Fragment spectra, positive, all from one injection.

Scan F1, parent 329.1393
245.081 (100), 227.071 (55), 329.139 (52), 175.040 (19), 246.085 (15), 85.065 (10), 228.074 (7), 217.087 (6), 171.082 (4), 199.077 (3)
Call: Ion formula C19H21O5+; adduct and structure open. Elutes at 5.9 min.
Chance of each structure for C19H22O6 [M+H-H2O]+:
  CC(C)CC(=O)OC1C(O)c2c(ccc3ccc(=O)oc23)OC1(C)C: 0.13
  not listed: 0.87
Peak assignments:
  m/z 85.065 C5H9O+
  m/z 175.040 C10H7O3+
  m/z 217.087 C13H13O3+
  m/z 227.071 C14H11O3+
  m/z 245.081 C14H13O4+
  m/z 329.139 C19H21O5+ precursor

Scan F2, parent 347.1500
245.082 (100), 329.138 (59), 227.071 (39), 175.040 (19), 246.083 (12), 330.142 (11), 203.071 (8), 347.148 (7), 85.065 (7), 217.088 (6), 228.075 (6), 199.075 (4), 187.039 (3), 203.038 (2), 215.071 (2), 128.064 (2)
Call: Likely formula C19H22O6 ([M+H]+, ion C19H23O6+). Elutes at 5.9 min.
Chance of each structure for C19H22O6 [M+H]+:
  CC(C)CC(=O)OC1C(O)c2c(ccc3ccc(=O)oc23)OC1(C)C: 0.47
  CCC(C)C(=O)OC1C(O)c2c(ccc3ccc(=O)oc23)OC1(C)C: 0.08
  CC(C)CC(=O)OC1c2c(ccc3ccc(=O)oc23)OC(C)(C)C1O: 0.03
  not listed: 0.42
Peak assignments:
  m/z 85.065 C5H9O+
  m/z 175.040 C10H7O3+
  m/z 203.071 C12H11O3+
  m/z 217.088 C13H13O3+
  m/z 227.071 C14H11O3+
  m/z 245.082 C14H13O4+
  m/z 329.138 C19H21O5+
  m/z 347.148 C19H23O6+ precursor

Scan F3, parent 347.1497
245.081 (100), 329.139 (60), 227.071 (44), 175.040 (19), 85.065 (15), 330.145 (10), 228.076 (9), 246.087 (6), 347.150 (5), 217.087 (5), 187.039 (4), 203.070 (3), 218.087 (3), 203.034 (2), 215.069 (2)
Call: Likely formula C19H22O6 ([M+H]+, ion C19H23O6+). Elutes at 6.0 min.
Chance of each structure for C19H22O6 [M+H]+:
  CC(C)CC(=O)OC1C(O)c2c(ccc3ccc(=O)oc23)OC1(C)C: 0.47
  CCC(C)C(=O)OC1C(O)c2c(ccc3ccc(=O)oc23)OC1(C)C: 0.08
  CC(C)CC(=O)OC1c2c(ccc3ccc(=O)oc23)OC(C)(C)C1O: 0.03
  not listed: 0.42
Peak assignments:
  m/z 85.065 C5H9O+
  m/z 175.040 C10H7O3+
  m/z 187.039 C11H7O3+
  m/z 217.087 C13H13O3+
  m/z 227.071 C14H11O3+
  m/z 245.081 C14H13O4+
  m/z 329.139 C19H21O5+
  m/z 347.150 C19H23O6+ precursor

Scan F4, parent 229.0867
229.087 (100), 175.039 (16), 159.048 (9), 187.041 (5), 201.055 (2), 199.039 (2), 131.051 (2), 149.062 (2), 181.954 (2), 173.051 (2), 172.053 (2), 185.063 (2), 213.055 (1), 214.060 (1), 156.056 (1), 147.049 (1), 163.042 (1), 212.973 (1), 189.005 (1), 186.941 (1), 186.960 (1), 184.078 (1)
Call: Ion formula C14H13O3+; adduct and structure open. Elutes at 6.0 min.
Chance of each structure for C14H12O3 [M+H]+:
  2-prop-1-en-2-yl-2,3-dihydrofuro[2,3-g]chromen-6-one, C=C(C)C1Cc2cc3oc(=O)ccc3cc2O1: 0.06
  angenomalin, C=C(C)C1Cc2c(ccc3ccc(=O)oc23)O1: 0.05
  not listed: 0.89
Peak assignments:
  m/z 149.062 C9H9O2+
  m/z 175.039 C10H7O3+
  m/z 187.041 C11H7O3+
  m/z 199.039 C12H7O3+
  m/z 201.055 C12H9O3+
  m/z 213.055 C13H9O3+
  m/z 229.087 C14H13O3+ precursor

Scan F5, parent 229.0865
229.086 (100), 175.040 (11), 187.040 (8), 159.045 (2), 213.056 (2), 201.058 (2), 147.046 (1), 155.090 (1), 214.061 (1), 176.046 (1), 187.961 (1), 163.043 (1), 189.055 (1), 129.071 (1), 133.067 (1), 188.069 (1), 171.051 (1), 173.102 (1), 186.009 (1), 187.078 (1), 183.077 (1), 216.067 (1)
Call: Ion formula C14H13O3+; adduct and structure open. Elutes at 6.0 min.
Peak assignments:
  m/z 129.071 C10H9+
  m/z 133.067 C9H9O+
  m/z 147.046 C9H7O2+
  m/z 159.045 C10H7O2+
  m/z 175.040 C10H7O3+
  m/z 187.040 C11H7O3+
  m/z 189.055 C11H9O3+
  m/z 213.056 C13H9O3+
  m/z 229.086 C14H13O3+ precursor

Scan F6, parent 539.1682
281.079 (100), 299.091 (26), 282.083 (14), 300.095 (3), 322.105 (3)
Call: Ion formula C30H28NaO8+; adduct and structure open. Elutes at 6.1 min.

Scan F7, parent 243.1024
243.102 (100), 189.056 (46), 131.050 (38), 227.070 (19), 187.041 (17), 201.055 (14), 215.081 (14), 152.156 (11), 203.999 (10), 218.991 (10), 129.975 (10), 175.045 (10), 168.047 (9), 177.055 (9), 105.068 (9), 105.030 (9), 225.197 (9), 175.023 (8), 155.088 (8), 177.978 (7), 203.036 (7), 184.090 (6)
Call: Ion formula C15H15O3+; adduct and structure open. Elutes at 6.4 min.
Chance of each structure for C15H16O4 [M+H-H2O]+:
  Auraptenol, C=C(C)C(O)Cc1c(OC)ccc2ccc(=O)oc12: 0.12
  not listed: 0.88
Peak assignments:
  m/z 131.050 C9H7O+
  m/z 177.055 C10H9O3+
  m/z 187.041 C11H7O3+
  m/z 189.056 C11H9O3+
  m/z 201.055 C12H9O3+
  m/z 227.070 C14H11O3+
  m/z 243.102 C15H15O3+ precursor

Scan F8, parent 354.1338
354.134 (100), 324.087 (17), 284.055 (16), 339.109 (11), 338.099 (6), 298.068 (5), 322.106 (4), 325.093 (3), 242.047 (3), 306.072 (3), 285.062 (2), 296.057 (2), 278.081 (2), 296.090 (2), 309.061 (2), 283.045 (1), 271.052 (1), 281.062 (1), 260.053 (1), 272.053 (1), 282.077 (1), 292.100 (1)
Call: Ion formula C20H20NO5+; adduct and structure open. Elutes at 6.6 min.
Peak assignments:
  m/z 242.047 C13H8NO4+
  m/z 278.081 C17H12NO3+
  m/z 282.077 C16H12NO4+
  m/z 284.055 C15H10NO5+
  m/z 292.100 C18H14NO3+
  m/z 296.057 C16H10NO5+
  m/z 296.090 C17H14NO4+
  m/z 322.106 C19H16NO4+
  m/z 324.087 C18H14NO5+
  m/z 354.134 C20H20NO5+ precursor

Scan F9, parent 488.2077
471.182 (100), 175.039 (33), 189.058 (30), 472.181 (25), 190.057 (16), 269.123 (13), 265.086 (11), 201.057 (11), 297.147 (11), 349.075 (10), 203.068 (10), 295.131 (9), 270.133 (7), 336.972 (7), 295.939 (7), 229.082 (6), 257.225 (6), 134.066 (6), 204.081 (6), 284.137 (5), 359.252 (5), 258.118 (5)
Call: Ion formula C29H30NO6+; adduct and structure open. Elutes at 6.8 min.
Peak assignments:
  m/z 175.039 C10H7O3+
  m/z 201.057 C12H9O3+
  m/z 204.081 C15H10N+
  m/z 265.086 C17H13O3+
  m/z 270.133 C13H20NO5+
  m/z 295.131 C19H19O3+
  m/z 297.147 C19H21O3+
  m/z 349.075 C20H13O6+
  m/z 471.182 C29H27O6+
  m/z 472.181 C28H26NO6+

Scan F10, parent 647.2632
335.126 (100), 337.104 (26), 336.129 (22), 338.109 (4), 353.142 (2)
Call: Ion formula C38H40NaO8+; adduct and structure open. Class: Coumarins and derivatives. Elutes at 6.8 min.
Peak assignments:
  m/z 335.126 C19H20NaO4+

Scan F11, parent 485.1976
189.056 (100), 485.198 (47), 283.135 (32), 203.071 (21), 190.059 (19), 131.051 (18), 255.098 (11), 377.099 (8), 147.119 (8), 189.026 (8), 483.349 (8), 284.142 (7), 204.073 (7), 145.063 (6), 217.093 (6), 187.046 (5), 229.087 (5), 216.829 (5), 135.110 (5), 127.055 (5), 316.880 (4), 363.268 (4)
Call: Formula only (level 4): ion C21H23F2N10O2+; adduct uncertain. Elutes at 7.5 min.
Peak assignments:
  m/z 131.051 C6H8FO2+
  m/z 147.119 C8H16FO+
  m/z 189.056 C9H6FN4+
  m/z 229.087 C7H10FN6O2+
  m/z 377.099 C19H11F2N6O+
  m/z 485.198 C21H23F2N10O2+ precursor

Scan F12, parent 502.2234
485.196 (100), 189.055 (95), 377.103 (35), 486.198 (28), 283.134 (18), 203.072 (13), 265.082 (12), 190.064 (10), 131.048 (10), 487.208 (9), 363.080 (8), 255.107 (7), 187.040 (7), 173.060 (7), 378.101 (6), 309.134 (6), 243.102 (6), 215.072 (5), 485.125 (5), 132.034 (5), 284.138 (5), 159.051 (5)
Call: Likely formula C30H28O6 ([M+NH4]+, ion C30H32NO6+). Elutes at 7.8 min.
Peak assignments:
  m/z 173.060 C11H9O2+
  m/z 187.040 C11H7O3+
  m/z 189.055 C11H9O3+
  m/z 190.064 C14H8N+
  m/z 203.072 C12H11O3+
  m/z 215.072 C13H11O3+
  m/z 243.102 C15H15O3+
  m/z 283.134 C18H19O3+
  m/z 309.134 C16H21O6+
  m/z 377.103 C22H17O6+
  m/z 378.101 C21H16NO6+
  m/z 485.196 C30H29O6+

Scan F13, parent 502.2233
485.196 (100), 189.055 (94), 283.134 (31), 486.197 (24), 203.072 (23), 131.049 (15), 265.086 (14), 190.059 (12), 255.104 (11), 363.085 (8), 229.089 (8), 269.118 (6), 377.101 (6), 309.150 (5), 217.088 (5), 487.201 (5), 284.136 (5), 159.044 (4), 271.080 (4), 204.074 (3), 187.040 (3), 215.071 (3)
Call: Likely formula C30H28O6 ([M+NH4]+, ion C30H32NO6+). Elutes at 7.8 min.
Peak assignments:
  m/z 131.049 C9H7O+
  m/z 159.044 C10H7O2+
  m/z 189.055 C11H9O3+
  m/z 203.072 C12H11O3+
  m/z 217.088 C13H13O3+
  m/z 255.104 C16H15O3+
  m/z 265.086 C17H13O3+
  m/z 269.118 C17H17O3+
  m/z 283.134 C18H19O3+
  m/z 309.150 C20H21O3+
  m/z 363.085 C21H15O6+
  m/z 377.101 C22H17O6+
  m/z 485.196 C30H29O6+

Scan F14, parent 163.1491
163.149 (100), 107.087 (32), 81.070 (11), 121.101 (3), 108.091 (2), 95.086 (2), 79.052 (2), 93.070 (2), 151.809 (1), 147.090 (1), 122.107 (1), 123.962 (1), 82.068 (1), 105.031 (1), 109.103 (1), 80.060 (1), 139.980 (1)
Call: Ion formula C12H19+; adduct and structure open. Elutes at 8.0 min.
Peak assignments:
  m/z 81.070 C6H9+
  m/z 93.070 C7H9+
  m/z 95.086 C7H11+
  m/z 107.087 C8H11+
  m/z 121.101 C9H13+
  m/z 163.149 C12H19+ precursor

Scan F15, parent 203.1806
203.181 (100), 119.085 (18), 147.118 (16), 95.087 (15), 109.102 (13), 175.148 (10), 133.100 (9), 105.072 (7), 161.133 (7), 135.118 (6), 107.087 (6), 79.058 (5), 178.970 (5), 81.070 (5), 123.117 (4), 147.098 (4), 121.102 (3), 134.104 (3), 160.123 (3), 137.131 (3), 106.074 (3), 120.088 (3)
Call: Ion formula C15H23+; adduct and structure open. Elutes at 8.0 min.
Peak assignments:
  m/z 81.070 C6H9+
  m/z 95.087 C7H11+
  m/z 105.072 C8H9+
  m/z 107.087 C8H11+
  m/z 109.102 C8H13+
  m/z 119.085 C9H11+
  m/z 121.102 C9H13+
  m/z 123.117 C9H15+
  m/z 133.100 C10H13+
  m/z 135.118 C10H15+
  m/z 147.118 C11H15+
  m/z 161.133 C12H17+
  m/z 175.148 C13H19+
  m/z 203.181 C15H23+ precursor

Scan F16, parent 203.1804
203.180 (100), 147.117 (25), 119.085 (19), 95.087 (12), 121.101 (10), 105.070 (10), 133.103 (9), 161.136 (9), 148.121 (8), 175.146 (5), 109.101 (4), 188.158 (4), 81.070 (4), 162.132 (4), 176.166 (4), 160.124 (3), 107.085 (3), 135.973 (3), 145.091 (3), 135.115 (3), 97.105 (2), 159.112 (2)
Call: Ion formula C15H23+; adduct and structure open. Elutes at 8.0 min.
Peak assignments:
  m/z 81.070 C6H9+
  m/z 95.087 C7H11+
  m/z 105.070 C8H9+
  m/z 107.085 C8H11+
  m/z 109.101 C8H13+
  m/z 119.085 C9H11+
  m/z 121.101 C9H13+
  m/z 133.103 C10H13+
  m/z 147.117 C11H15+
  m/z 203.180 C15H23+ precursor

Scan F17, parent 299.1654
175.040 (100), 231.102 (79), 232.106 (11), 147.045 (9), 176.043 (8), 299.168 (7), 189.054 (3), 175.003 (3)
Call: Likely formula C19H22O3 ([M+H]+, ion C19H23O3+). Elutes at 8.1 min.
Chance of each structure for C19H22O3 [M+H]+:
  8-(3',3'-dimethylallyl)-7-(3',3'-dimethylallyloxy)coumarin, CC(C)=CCOc1ccc2ccc(=O)oc2c1CC=C(C)C: 0.31
  7-(3-methylbut-2-enoxy)-6-(3-methylbut-2-enyl)chromen-2-one, CC(C)=CCOc1cc2oc(=O)ccc2cc1CC=C(C)C: 0.04
  not listed: 0.65
Peak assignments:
  m/z 147.045 C9H7O2+
  m/z 175.040 C10H7O3+
  m/z 231.102 C14H15O3+
  m/z 299.168 C19H23O3+ precursor

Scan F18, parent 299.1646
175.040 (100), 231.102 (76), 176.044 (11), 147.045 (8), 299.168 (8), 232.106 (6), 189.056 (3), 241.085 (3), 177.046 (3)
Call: Likely formula C19H22O3 ([M+H]+, ion C19H23O3+). Class: Coumarins and derivatives. Elutes at 8.2 min.
Chance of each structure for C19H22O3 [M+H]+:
  8-(3',3'-dimethylallyl)-7-(3',3'-dimethylallyloxy)coumarin, CC(C)=CCOc1ccc2ccc(=O)oc2c1CC=C(C)C: 0.31
  7-(3-methylbut-2-enoxy)-6-(3-methylbut-2-enyl)chromen-2-one, CC(C)=CCOc1cc2oc(=O)ccc2cc1CC=C(C)C: 0.04
  not listed: 0.65
Peak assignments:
  m/z 147.045 C9H7O2+
  m/z 175.040 C10H7O3+
  m/z 231.102 C14H15O3+
  m/z 299.168 C19H23O3+ precursor

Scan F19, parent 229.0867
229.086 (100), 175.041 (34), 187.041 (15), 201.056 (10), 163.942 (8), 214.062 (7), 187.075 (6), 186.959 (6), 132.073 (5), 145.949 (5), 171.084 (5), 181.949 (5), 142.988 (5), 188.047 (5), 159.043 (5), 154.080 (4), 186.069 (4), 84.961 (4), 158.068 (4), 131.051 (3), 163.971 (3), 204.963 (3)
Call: Ion formula C14H13O3+; adduct and structure open. Elutes at 8.5 min.
Peak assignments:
  m/z 131.051 C9H7O+
  m/z 159.043 C10H7O2+
  m/z 175.041 C10H7O3+
  m/z 187.041 C11H7O3+
  m/z 187.075 C12H11O2+
  m/z 201.056 C12H9O3+
  m/z 229.086 C14H13O3+ precursor

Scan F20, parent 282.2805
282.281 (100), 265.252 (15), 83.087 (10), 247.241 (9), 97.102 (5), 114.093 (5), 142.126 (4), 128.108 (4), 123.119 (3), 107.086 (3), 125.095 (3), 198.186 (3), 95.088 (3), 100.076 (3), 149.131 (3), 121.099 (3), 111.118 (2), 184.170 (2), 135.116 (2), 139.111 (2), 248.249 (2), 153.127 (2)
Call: Likely formula C18H35NO ([M+H]+, ion C18H36NO+). Elutes at 9.3 min.
Peak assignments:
  m/z 83.087 C6H11+
  m/z 97.102 C7H13+
  m/z 100.076 C5H10NO+
  m/z 107.086 C8H11+
  m/z 111.118 C8H15+
  m/z 114.093 C6H12NO+
  m/z 128.108 C7H14NO+
  m/z 135.116 C10H15+
  m/z 139.111 C9H15O+
  m/z 153.127 C10H17O+
  m/z 184.170 C11H22NO+
  m/z 198.186 C12H24NO+
  m/z 265.252 C18H33O+
  m/z 282.281 C18H36NO+ precursor

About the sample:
Species: Citrus sinensis
Instrument: maXis 4G
Preparation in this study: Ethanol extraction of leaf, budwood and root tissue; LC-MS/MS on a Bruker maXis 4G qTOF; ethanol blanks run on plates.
This injection: disease rating: 4; material: Roots; health: Sick; genotype: rootstock 897 (Cleo x Flying Dragon Trifoliate); extract: ethanol; setting: orchard grove; strain: Ruby Red scion
Study: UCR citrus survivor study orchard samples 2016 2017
